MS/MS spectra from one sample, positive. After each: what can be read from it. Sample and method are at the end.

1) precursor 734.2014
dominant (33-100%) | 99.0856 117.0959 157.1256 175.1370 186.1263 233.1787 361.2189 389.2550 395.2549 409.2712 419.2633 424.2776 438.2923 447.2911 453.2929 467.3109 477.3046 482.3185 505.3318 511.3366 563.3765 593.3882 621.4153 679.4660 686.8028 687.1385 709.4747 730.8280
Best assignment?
Level 4: C32H39BrFN9O3 | [M+K]+. Elutes at 675 s.
Annotated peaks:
- 467.3109 C25H36FN8+
- 482.3185 C25H37FN9+
- 511.3366 C30H39N8+

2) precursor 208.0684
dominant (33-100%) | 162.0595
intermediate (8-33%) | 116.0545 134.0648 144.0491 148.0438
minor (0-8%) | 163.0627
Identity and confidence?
Precursor ion composition C7H9F3N3O+; no structure assigned. Elutes at 173 s.

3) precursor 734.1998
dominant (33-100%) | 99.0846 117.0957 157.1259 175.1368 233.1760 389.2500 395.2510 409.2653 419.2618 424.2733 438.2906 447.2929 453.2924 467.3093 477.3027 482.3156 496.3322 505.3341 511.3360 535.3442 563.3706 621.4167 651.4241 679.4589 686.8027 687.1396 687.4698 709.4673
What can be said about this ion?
Formula only (level 4): C32H39BrFN9O3, [M+K]+. Elutes at 676 s.
Annotated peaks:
- 467.3093 C25H36FN8+
- 482.3156 C25H37FN9+
- 511.3360 C30H39N8+

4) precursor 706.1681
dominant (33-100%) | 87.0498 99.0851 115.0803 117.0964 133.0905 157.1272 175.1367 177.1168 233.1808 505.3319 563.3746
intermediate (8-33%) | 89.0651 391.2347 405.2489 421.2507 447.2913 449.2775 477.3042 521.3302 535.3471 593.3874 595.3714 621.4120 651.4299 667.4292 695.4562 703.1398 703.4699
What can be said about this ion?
Ion C26H30F2N5O16+; neutral C26H29F2N5O16, RDBE 14; structure open. Elutes at 583 s.
Annotated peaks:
- 177.1168 C6H14FN4O+

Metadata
Species: Mus musculus
Instrument: impact
Preparation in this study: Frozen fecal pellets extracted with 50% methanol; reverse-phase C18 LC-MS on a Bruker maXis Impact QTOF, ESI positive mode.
Latitude and longitude as deposited: 32.84 N, 117.26 W
Treatment: Trypanosoma cruzi infection (CL+Luc)
Health: Chagas disease (infected)
Material: feces
Infection phase: post
Extract: 50% methanol
Method: LC-MS C18 positive ESI, maXis Impact
Time: day 7 post-infection
